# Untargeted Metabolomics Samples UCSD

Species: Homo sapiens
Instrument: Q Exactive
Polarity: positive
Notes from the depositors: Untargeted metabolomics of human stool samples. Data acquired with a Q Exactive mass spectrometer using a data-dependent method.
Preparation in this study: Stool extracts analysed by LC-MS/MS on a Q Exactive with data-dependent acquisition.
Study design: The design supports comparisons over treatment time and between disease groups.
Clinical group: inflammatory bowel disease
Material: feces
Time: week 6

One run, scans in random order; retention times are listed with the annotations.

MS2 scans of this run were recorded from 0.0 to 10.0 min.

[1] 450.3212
**High (> 30 %)** 141.128 [C9H17O+]
**Mid (10–30 %)** 142.131 149.023 [C8H5O3+]
**Low (≤ 10 %)** 57.070 [C4H9+] 71.086 [C5H11+] 85.065 85.101 [C6H13+] 89.060 123.117 133.086
Annotation: Composition C26H44NO5+; not identified further. (p = 0.98). It comes off at 7.0 min.

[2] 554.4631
**High (> 30 %)** 89.060 133.086
**Mid (10–30 %)** 57.070 [C4H9+] 71.086 [C5H11+] 73.047 85.101 [C6H13+] 91.057 177.112 223.064 225.043
Annotation: Ion C29H64NO8+, likely [M+NH4]+ of C29H60O8; structure open. (p = 0.99). It comes off at 7.0 min.
Ranked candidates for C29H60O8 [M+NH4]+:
CCCCCCCCCCCCCCCOCCOCCOCCOCCOCCOCCOCCO (0.42)
not listed (0.58)

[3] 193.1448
**High (> 30 %)** 109.076 [C6H9N2+ (C4H8N2 lost)] 110.071 [C5H8N3+ (C5H9N lost)] 111.092 [C6H11N2+ (C4H6N2 lost)] 112.087 [C5H10N3+ (C5H7N lost)] 135.117 136.087 [C7H10N3+ (C3H7N lost)] 149.082 [C7H9N4+ (C3H8 lost)] 151.098 [C7H11N4+ (C3H6 lost)] 177.114 193.145 [precursor]
Annotation: Composition C10H17N4+; not identified further. Another ion of the same compound would help confirm this. (p = 0.98). It comes off at 8.1 min.

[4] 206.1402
**High (> 30 %)** 124.087 [C6H10N3+ (C4H6N2 lost)] 137.083 [C6H9N4+ (C4H7N lost)] 148.087 [C8H10N3+ (C2H6N2 lost)] 165.114 [C8H13N4+ (C2H3N lost)] 190.098 206.140 [precursor]
**Mid (10–30 %)** 107.061 [C6H7N2+ (C4H9N3 lost)] 164.093 [C7H10N5+ (C3H6 lost)] 164.118 [C9H14N3+ (CH2N2 lost)] 179.093
Annotation: Ion formula probably C10H16N5+. (p = 0.88). It comes off at 8.2 min.

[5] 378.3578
**High (> 30 %)** 89.060 151.097 [C6H15O4+]
**Mid (10–30 %)** 57.070 [C4H9+] 71.086 [C5H11+] 85.101 [C6H13+] 133.086
**Low (≤ 10 %)** 90.063 107.070 [C4H11O3+] 184.889 361.331 [C21H45O4+ (NH3 lost)]
Annotation: Ion C21H48NO4+, likely [M+NH4]+ of C21H44O4; structure open. (p = 0.98). It comes off at 7.0 min.
Ranked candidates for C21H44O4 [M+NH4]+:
2-[2-(2-pentadecoxyethoxy)ethoxy]ethanol, CCCCCCCCCCCCCCCOCCOCCOCCO (0.30)
not listed (0.70)

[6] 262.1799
**High (> 30 %)** 58.066 [C3H8N+] 262.180 [precursor]
**Mid (10–30 %)** 189.091 [C12H13O2+ (C4H11N lost)]
**Low (≤ 10 %)** 57.070 [C4H9+] 147.117 [C11H15+] 167.994 176.144 [C12H18N+ (C4H6O2 lost)] 205.123 [C13H17O2+ (C3H7N lost)] 222.053 245.154 [C16H21O2+ (NH3 lost)]
Annotation: Composition C16H24NO2+; not identified further. (p = 1.00). It comes off at 8.2 min.

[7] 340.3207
**High (> 30 %)** 102.091 [C5H12NO+]
**Mid (10–30 %)** 57.070 [C4H9+] 71.086 [C5H11+] 85.101 [C6H13+] 340.321 [precursor]
**Low (≤ 10 %)** 81.070 [C6H9+] 84.081 [C5H10N+] 95.086 [C7H11+] 109.101 [C8H13+] 184.889
Annotation: Composition C21H42NO2+; not identified further. (p = 1.00). It comes off at 7.1 min.
